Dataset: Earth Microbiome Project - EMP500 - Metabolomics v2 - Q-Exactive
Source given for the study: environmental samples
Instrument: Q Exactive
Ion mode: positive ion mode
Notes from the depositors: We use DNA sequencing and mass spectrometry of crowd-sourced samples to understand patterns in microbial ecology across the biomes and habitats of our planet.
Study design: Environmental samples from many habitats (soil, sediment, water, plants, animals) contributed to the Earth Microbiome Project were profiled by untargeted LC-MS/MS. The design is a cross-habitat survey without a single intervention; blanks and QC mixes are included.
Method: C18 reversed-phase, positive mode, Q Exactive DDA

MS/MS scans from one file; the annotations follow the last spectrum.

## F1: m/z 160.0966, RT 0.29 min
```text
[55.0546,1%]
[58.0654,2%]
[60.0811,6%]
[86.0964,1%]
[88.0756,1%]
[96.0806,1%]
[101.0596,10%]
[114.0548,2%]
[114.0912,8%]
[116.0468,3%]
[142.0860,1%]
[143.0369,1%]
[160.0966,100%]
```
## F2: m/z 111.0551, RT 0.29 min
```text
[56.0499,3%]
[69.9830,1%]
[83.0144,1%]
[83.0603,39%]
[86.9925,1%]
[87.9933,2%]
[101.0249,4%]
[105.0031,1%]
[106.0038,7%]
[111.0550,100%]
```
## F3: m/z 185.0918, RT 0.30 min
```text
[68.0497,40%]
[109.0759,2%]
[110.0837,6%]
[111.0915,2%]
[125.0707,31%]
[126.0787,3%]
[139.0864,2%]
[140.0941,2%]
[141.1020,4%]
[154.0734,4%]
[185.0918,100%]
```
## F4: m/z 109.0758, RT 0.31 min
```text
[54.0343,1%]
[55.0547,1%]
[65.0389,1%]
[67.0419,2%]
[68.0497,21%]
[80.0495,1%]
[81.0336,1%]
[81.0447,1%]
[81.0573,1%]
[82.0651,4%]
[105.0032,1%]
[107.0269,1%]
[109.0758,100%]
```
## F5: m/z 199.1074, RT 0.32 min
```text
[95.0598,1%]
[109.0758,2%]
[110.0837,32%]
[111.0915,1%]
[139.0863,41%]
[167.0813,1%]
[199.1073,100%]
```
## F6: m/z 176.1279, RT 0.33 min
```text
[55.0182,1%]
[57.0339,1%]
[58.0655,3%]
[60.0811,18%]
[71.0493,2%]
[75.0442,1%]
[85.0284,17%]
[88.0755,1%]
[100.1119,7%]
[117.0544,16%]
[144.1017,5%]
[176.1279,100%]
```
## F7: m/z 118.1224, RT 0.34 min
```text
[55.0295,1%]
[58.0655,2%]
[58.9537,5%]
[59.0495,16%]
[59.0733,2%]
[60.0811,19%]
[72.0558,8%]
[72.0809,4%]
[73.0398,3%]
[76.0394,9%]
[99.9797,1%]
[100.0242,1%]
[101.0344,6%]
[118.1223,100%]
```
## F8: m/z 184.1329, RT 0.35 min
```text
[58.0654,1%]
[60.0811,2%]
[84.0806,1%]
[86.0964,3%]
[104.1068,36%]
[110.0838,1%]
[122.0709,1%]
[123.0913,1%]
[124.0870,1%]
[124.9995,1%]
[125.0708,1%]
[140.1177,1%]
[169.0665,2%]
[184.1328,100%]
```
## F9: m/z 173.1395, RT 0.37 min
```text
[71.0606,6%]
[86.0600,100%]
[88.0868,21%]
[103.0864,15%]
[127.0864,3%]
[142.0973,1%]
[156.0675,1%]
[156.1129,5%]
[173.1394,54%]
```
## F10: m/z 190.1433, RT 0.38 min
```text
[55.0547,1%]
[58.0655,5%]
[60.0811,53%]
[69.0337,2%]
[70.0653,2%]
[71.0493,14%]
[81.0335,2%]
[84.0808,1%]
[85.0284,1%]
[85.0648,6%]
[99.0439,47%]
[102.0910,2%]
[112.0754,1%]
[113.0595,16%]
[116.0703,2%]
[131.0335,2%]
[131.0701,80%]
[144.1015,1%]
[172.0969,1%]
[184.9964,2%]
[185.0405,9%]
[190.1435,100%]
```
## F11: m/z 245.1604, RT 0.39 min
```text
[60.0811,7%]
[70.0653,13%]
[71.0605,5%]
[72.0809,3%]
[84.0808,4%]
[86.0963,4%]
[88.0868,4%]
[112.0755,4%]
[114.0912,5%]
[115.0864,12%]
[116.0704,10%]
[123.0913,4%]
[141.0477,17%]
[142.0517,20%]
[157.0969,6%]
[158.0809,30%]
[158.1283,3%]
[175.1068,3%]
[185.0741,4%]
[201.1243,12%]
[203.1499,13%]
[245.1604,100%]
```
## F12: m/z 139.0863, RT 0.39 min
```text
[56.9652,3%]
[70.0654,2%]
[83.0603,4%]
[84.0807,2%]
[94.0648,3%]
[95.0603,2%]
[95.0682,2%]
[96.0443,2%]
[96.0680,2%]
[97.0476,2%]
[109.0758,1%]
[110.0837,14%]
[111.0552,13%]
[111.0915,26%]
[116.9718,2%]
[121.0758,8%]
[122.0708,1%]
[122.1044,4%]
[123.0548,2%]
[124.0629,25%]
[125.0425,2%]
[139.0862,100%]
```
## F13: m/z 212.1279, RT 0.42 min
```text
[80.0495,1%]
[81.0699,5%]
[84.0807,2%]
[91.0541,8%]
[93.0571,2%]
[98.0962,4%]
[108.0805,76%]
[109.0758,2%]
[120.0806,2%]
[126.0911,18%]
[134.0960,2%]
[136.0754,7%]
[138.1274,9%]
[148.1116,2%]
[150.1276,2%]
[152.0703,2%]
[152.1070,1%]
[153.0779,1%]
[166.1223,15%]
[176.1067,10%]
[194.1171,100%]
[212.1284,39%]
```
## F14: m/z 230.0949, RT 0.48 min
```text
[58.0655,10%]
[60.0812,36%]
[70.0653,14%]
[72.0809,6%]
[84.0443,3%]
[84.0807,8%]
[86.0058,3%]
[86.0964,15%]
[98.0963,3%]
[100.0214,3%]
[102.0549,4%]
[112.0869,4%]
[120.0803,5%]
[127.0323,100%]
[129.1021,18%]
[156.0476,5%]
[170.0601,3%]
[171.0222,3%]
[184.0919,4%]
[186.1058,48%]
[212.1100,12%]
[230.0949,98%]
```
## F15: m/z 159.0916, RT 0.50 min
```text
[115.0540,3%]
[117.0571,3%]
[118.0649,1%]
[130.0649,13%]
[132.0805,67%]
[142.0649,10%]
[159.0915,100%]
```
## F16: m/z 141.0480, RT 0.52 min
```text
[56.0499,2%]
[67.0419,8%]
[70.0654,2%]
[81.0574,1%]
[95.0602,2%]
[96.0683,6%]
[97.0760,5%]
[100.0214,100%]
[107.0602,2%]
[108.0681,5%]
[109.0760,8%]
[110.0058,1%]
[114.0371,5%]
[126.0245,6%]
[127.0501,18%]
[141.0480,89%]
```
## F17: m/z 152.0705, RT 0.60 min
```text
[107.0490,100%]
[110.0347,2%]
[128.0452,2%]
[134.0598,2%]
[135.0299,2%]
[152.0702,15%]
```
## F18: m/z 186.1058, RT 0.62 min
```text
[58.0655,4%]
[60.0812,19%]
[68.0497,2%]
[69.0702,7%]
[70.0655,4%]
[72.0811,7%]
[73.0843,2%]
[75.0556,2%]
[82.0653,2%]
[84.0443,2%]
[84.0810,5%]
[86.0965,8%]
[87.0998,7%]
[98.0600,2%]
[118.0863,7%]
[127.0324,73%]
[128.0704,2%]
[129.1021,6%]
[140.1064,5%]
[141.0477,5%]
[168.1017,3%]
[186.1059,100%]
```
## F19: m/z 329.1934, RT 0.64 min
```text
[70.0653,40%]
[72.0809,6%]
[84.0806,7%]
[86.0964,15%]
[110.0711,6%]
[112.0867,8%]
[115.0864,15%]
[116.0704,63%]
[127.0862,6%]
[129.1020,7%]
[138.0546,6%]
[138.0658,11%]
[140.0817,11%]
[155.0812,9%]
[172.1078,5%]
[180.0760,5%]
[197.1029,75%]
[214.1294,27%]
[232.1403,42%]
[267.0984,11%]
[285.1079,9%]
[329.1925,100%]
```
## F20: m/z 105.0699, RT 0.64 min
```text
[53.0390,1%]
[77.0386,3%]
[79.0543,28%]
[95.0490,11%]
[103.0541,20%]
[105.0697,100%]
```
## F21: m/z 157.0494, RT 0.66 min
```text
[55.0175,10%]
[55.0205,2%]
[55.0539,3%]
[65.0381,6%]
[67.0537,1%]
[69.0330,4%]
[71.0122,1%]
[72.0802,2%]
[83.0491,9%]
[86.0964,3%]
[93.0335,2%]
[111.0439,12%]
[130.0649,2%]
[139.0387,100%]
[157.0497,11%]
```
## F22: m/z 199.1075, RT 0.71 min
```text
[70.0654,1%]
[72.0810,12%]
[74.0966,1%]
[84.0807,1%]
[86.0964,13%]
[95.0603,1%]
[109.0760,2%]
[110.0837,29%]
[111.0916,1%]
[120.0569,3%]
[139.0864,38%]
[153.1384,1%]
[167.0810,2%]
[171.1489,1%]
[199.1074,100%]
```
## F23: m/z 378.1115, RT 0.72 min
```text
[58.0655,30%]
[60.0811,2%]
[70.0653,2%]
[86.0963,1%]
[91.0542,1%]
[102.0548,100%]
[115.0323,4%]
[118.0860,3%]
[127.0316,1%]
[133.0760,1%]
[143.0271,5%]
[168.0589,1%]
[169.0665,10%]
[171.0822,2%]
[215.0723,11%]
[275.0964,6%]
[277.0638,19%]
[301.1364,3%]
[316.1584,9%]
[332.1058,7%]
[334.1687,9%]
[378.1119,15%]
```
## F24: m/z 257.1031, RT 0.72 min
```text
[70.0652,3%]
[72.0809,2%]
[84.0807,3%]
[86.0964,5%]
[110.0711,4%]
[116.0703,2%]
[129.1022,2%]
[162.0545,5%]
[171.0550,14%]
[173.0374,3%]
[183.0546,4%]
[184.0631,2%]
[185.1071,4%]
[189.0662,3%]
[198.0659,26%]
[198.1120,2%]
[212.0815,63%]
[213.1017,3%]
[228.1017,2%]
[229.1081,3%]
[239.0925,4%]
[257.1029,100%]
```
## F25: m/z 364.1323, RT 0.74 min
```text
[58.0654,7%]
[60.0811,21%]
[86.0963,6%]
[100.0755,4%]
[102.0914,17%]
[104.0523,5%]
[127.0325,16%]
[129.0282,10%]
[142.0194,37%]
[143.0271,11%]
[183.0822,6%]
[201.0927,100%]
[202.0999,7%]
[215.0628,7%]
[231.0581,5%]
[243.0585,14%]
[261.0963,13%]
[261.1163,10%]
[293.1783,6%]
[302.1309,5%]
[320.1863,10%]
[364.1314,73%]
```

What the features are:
F1 (160.0966): [M+H]+ of C7H13NO3. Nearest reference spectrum C2:0 N-Acyl 5-aminovaleric acid, O=C(O)CCCCNC(C)=O; the fit is partial, so an isomer is as likely. Compound class: Lipids and lipid-like molecules > Fatty Acyls.
Peaks: 160.0966 = C7H14NO3+ precursor; 114.0912 = C6H12NO+ loss of CH2O2; 101.0596 = C5H9O2+ loss of C2H5NO; 88.0756 = C4H10NO+ loss of C3H4O2; 60.0811 = C3H10N+ loss of C4H4O3; 58.0654 = C3H8N+ loss of C4H6O3; 55.0546 = C4H7+ loss of C3H7NO3
F2 (111.0551): Ion C5H7N2O+, likely [M+H]+ of C5H6N2O; structure open.
Candidates for C5H6N2O [M+H]+, with the chance of each: Imidazole-4-acetaldehyde, O=CCc1c[nH]cn1, p=0.47; none of these, p=0.53
Peaks: 111.0550 = C5H7N2O+ precursor; 83.0603 = C4H7N2+ loss of CO; 56.0499 = C3H6N+ loss of C2HNO
F3 (185.0918): Composition C8H13N2O3+; not identified further.
Candidates for C8H12N2O3 [M+H]+, with the chance of each: COC(C(=O)[O-])c1cn(C)c[n+]1C, p=0.13; none of these, p=0.87
Peaks: 185.0918 = C8H13N2O3+ precursor; 154.0734 = C7H10N2O2+•; 141.1020 = C7H13N2O+ loss of CO2; 139.0864 = C7H11N2O+ loss of CH2O2; 125.0707 = C6H9N2O+ loss of C2H4O2; 111.0915 = C6H11N2+ loss of C2H2O3; 109.0759 = C6H9N2+ loss of C2H4O3; 68.0497 = C4H6N+ loss of C4H7NO3
F4 (109.0758): Composition C6H9N2+; not identified further. May be an in-source fragment.
Peaks: 109.0758 = C6H9N2+ precursor; 82.0651 = C5H8N+ loss of HCN; 81.0447 = C4H5N2+ loss of C2H4; 80.0495 = C5H6N+ loss of CH3N; 68.0497 = C4H6N+ loss of C2H3N
F5 (199.1074): Composition C9H15N2O3+; not identified further.
Peaks: 199.1073 = C9H15N2O3+ precursor; 139.0863 = C7H11N2O+ loss of C2H4O2; 109.0758 = C6H9N2+ loss of C3H6O3
F6 (176.1279): Composition C8H18NO3+; not identified further.
Peaks: 176.1279 = C8H18NO3+ precursor; 144.1017 = C7H14NO2+ loss of CH4O; 117.0544 = C5H9O3+ loss of C3H9N; 100.1119 = C6H14N+ loss of C2H4O3; 85.0284 = C4H5O2+ loss of C4H13NO; 75.0442 = C3H7O2+ loss of C5H11NO; 71.0493 = C4H7O+ loss of C4H11NO2; 60.0811 = C3H10N+ loss of C5H8O3; 58.0655 = C3H8N+ loss of C5H10O3; 57.0339 = C3H5O+ loss of C5H13NO2
F7 (118.1224): Composition C6H16NO+; not identified further. Class: Organonitrogen compounds.
Candidates for C6H16NO [M]+, with the chance of each: 2-methylcholine, CC(O)C[N+](C)(C)C, p=0.30; 3-hydroxypropyl(trimethyl)azanium, C[N+](C)(C)CCCO, p=0.06; none of these, p=0.64
Peaks: 118.1223 = C6H16NO+ precursor; 72.0809 = C4H10N+ loss of C2H6O; 60.0811 = C3H10N+ loss of C3H6O; 59.0495 = C3H7O+ loss of C3H9N; 58.0655 = C3H8N+ loss of C3H8O
F8 (184.1329): Composition C10H18NO2+; not identified further.
Peaks: 184.1328 = C10H18NO2+ precursor; 104.1068 = C5H14NO+ loss of C5H4O; 86.0964 = C5H12N+ loss of C5H6O2; 60.0811 = C3H10N+ loss of C7H8O2
F9 (173.1395): Ion C7H17N4O+, likely [M+H]+ of C7H16N4O; structure open.
Candidates for C7H16N4O [M+H]+, with the chance of each: N-[2-[(N,N'-dimethylcarbamimidoyl)amino]ethyl]acetamide, CN=C(NC)NCCNC(C)=O, p=0.10; none of these, p=0.90
Peaks: 173.1394 = C7H17N4O+ precursor; 156.1129 = C7H14N3O+ loss of NH3; 103.0864 = C4H11N2O+ loss of C3H6N2; 88.0868 = C3H10N3+ loss of C4H7NO; 86.0600 = C4H8NO+ loss of C3H9N3; 71.0606 = C3H7N2+ loss of C4H10N2O
F10 (190.1433): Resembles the [M]+ spectrum of Carnitine (C[N+](C)(C)CC(O)CC(=O)O, m/z 162.1125); the precursor differs by +C2H4. That gives C9H20NO3+. The link is tentative.
Peaks: 190.1435 = C9H20NO3+ precursor; 131.0701 = C6H11O3+ loss of C3H9N; 113.0595 = C6H9O2+ loss of C3H11NO; 112.0754 = C6H10NO+ loss of C3H10O2; 102.0910 = C5H12NO+ loss of C4H8O2; 99.0439 = C5H7O2+ loss of C4H13NO; 85.0648 = C5H9O+ loss of C4H11NO2; 85.0284 = C4H5O2+ loss of C5H15NO; 84.0808 = C5H10N+ loss of C4H10O3; 71.0493 = C4H7O+ loss of C5H13NO2; 69.0337 = C4H5O+ loss of C5H15NO2; 60.0811 = C3H10N+ loss of C6H10O3; 58.0655 = C3H8N+ loss of C6H12O3
F11 (245.1604): Ion C10H21N4O3+, likely [M+H]+ of C10H20N4O3; structure open. Class: Carboxylic acids and derivatives.
Candidates for C10H20N4O3 [M+H]+, with the chance of each: CC(=O)NC(CCCNC(=N)N(C)C)C(=O)O (in silico), p=0.10; CN=C(NC)NCCCC(NC(C)=O)C(=O)O (in silico), p=0.04; none of these, p=0.86
Peaks: 245.1604 = C10H21N4O3+ precursor; 203.1499 = C8H19N4O2+ loss of C2H2O; 175.1068 = C7H15N2O3+ loss of C3H6N2; 158.1283 = C7H16N3O+ loss of C3H5NO2; 158.0809 = C7H12NO3+ loss of C3H9N3; 157.0969 = C7H13N2O2+ loss of C3H8N2O; 123.0913 = C7H11N2+ loss of C3H10N2O3; 116.0704 = C5H10NO2+ loss of C5H11N3O; 115.0864 = C5H11N2O+ loss of C5H10N2O2; 114.0912 = C6H12NO+ loss of C4H9N3O2; 112.0755 = C6H10NO+ loss of C4H11N3O2; 88.0868 = C3H10N3+ loss of C7H11NO3; 86.0963 = C5H12N+ loss of C5H9N3O3; 84.0808 = C5H10N+ loss of C5H11N3O3; 72.0809 = C4H10N+ loss of C6H11N3O3; 71.0605 = C3H7N2+ loss of C7H14N2O3; 70.0653 = C4H8N+ loss of C6H13N3O3; 60.0811 = C3H10N+ loss of C7H11N3O3
F12 (139.0863): Composition C7H11N2O+; not identified further.
Peaks: 139.0862 = C7H11N2O+ precursor; 124.0629 = C6H8N2O+•; 123.0548 = C6H7N2O+ loss of CH4; 121.0758 = C7H9N2+ loss of H2O; 111.0915 = C6H11N2+ loss of CO; 111.0552 = C5H7N2O+ loss of C2H4; 109.0758 = C6H9N2+ loss of CH2O; 96.0443 = C5H6NO+ loss of C2H5N; 95.0603 = C5H7N2+ loss of C2H4O; 94.0648 = C6H8N+ loss of CH3NO; 84.0807 = C5H10N+ loss of C2HNO; 83.0603 = C4H7N2+ loss of C3H4O; 70.0654 = C4H8N+ loss of C3H3NO
F13 (212.1279): Composition C11H18NO3+; not identified further.
Peaks: 212.1284 = C11H18NO3+ precursor; 194.1171 = C11H16NO2+ loss of H2O; 176.1067 = C11H14NO+ loss of 2 H2O; 166.1223 = C10H16NO+ loss of CH2O2; 138.1274 = C9H16N+ loss of C2H2O3; 136.0754 = C8H10NO+ loss of C3H8O2; 126.0911 = C7H12NO+ loss of C4H6O2; 108.0805 = C7H10N+ loss of C4H8O3; 91.0541 = C7H7+ loss of C4H11NO3; 81.0699 = C6H9+ loss of C5H9NO3
F14 (230.0949): Formula C9H15N3O2S, ion [M+H]+. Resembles Ergothioneine (C[N+](C)(C)C(Cc1c[nH]c(=S)[nH]1)C(=O)[O-]) but not peak for peak; possibly an isomer. Class: Carboxylic acids and derivatives.
Peaks: 230.0949 = C9H16N3O2S+ precursor; 186.1058 = C8H16N3S+ loss of CO2; 171.0222 = C6H7N2O2S+ loss of C3H9N; 127.0323 = C5H7N2S+ loss of C4H9NO2; 86.0058 = C3H4NS+ loss of C6H12N2O2; 60.0812 = C3H10N+ loss of C6H6N2O2S
F15 (159.0916): Ion C10H11N2+, likely [M+H]+ of C10H10N2; structure open.
Candidates for C10H10N2 [M+H]+, with the chance of each: 1,2,3,4-tetrahydropyrrolo[2,3-b]indole, c1ccc2c3c([nH]c2c1)NCC3, p=0.15; none of these, p=0.85
Peaks: 159.0915 = C10H11N2+ precursor; 142.0649 = C10H8N+ loss of NH3; 132.0805 = C9H10N+ loss of HCN; 130.0649 = C9H8N+ loss of CH3N; 115.0540 = C9H7+ loss of CH4N2
F16 (141.0480): Composition C6H9N2S+; not identified further.
Peaks: 141.0480 = C6H9N2S+ precursor; 114.0371 = C5H8NS+ loss of HCN; 109.0760 = C6H9N2+ loss of S; 100.0214 = C4H6NS+ loss of C2H3N; 97.0760 = C5H9N2+ loss of CS
F17 (152.0705): Composition C8H10NO2+; not identified further.
Peaks: 152.0702 = C8H10NO2+ precursor; 107.0490 = C7H7O+ loss of CH3NO
F18 (186.1058): Composition C8H16N3S+; not identified further.
Candidates for C8H16N3S [M]+, with the chance of each: C[N+](C)(C)CCc1csc(N)n1 (in silico), p=0.07; C[N+](C)(C)CCSc1ncc[nH]1 (in silico), p=0.06; none of these, p=0.87
Peaks: 186.1059 = C8H16N3S+ precursor; 141.0477 = C6H9N2S+ loss of C2H7N; 127.0324 = C5H7N2S+ loss of C3H9N; 86.0965 = C5H12N+ loss of C3H4N2S; 84.0810 = C5H10N+ loss of C3H6N2S; 72.0811 = C4H10N+ loss of C4H6N2S; 70.0655 = C4H8N+ loss of C4H8N2S; 69.0702 = C5H9+ loss of C3H7N3S; 60.0812 = C3H10N+ loss of C5H6N2S; 58.0655 = C3H8N+ loss of C5H8N2S
F19 (329.1934): Ion C13H25N6O4+, likely [M+H]+ of C13H24N6O4; structure open. Class: Polypeptides.
Peaks: 329.1925 = C13H25N6O4+ precursor; 232.1403 = C8H18N5O3+ loss of C5H7NO; 214.1294 = C8H16N5O2+ loss of C5H9NO2; 197.1029 = C8H13N4O2+ loss of C5H12N2O2; 180.0760 = C8H10N3O2+ loss of C5H15N3O2; 172.1078 = C7H14N3O2+ loss of C6H11N3O2; 155.0812 = C7H11N2O2+ loss of C6H14N4O2; 140.0817 = C6H10N3O+ loss of C7H15N3O3; 138.0658 = C6H8N3O+ loss of C7H17N3O3; 138.0546 = C7H8NO2+ loss of C6H17N5O2; 129.1020 = C6H13N2O+; 127.0862 = C6H11N2O+; 116.0704 = C5H10NO2+; 115.0864 = C5H11N2O+; 112.0867 = C5H10N3+; 110.0711 = C5H8N3+; 86.0964 = C5H12N+; 84.0806 = C5H10N+; 72.0809 = C4H10N+; 70.0653 = C4H8N+
F20 (105.0699): Composition C8H9+; not identified further.
Peaks: 105.0697 = C8H9+ precursor; 79.0543 = C6H7+ loss of C2H2; 77.0386 = C6H5+ loss of C2H4; 53.0390 = C4H5+ loss of C4H4
F21 (157.0494): Ion C7H9O4+, likely [M+H]+ of C7H8O4; structure open.
Peaks: 157.0497 = C7H9O4+ precursor; 139.0387 = C7H7O3+ loss of H2O; 111.0439 = C6H7O2+ loss of CH2O2; 83.0491 = C5H7O+ loss of C2H2O3; 65.0381 = C5H5+ loss of C2H4O4; 55.0175 = C3H3O+ loss of C4H6O3
F22 (199.1075): Composition C9H15N2O3+; not identified further.
Peaks: 199.1074 = C9H15N2O3+ precursor; 167.0810 = C8H11N2O2+ loss of CH4O; 139.0864 = C7H11N2O+ loss of C2H4O2; 109.0760 = C6H9N2+ loss of C3H6O3; 86.0964 = C5H12N+ loss of C4H3NO3; 72.0810 = C4H10N+ loss of C5H5NO3
F23 (378.1115): Level 4: C17H19N3O5S | [M+H]+.
Peaks: 378.1119 = C17H20N3O5S+ precursor; 332.1058 = C16H18N3O3S+ loss of CH2O2; 277.0638 = C13H13N2O3S+ loss of C4H7NO2; 169.0665 = C7H11N3S+•; 143.0271 = C5H7N2OS+; 102.0548 = C4H8NO2+; 58.0655 = C3H8N+
F24 (257.1031): Composition C13H13N4O2+; not identified further.
Peaks: 257.1029 = C13H13N4O2+ precursor; 239.0925 = C13H11N4O+ loss of H2O; 229.1081 = C12H13N4O+ loss of CO; 212.0815 = C12H10N3O+ loss of CH3NO; 198.0659 = C11H8N3O+ loss of C2H5NO; 189.0662 = C10H9N2O2+ loss of C3H4N2; 185.1071 = C12H13N2+ loss of CN2O2; 183.0546 = C11H7N2O+ loss of C2H6N2O; 171.0550 = C10H7N2O+ loss of C3H6N2O; 162.0545 = C9H8NO2+ loss of C4H5N3; 110.0711 = C5H8N3+ loss of C8H5NO2; 70.0652 = C4H8N+ loss of C9H5N3O2
F25 (364.1323): Tentative composition C17H22N3O4S+.
Peaks: 364.1314 = C17H22N3O4S+ precursor; 302.1309 = C16H20N3OS+ loss of CH2O3; 243.0585 = C13H11N2OS+ loss of C4H11NO3; 231.0581 = C12H11N2OS+ loss of C5H11NO3; 215.0628 = C12H11N2S+ loss of C5H11NO4; 202.0999 = C8H16N3OS+ loss of C9H6O3; 143.0271 = C5H7N2OS+; 142.0194 = C5H6N2OS+•; 127.0325 = C5H7N2S+; 104.0523 = C4H10NS+; 102.0914 = C5H12NO+; 100.0755 = C5H10NO+; 86.0963 = C5H12N+; 60.0811 = C3H10N+; 58.0654 = C3H8N+
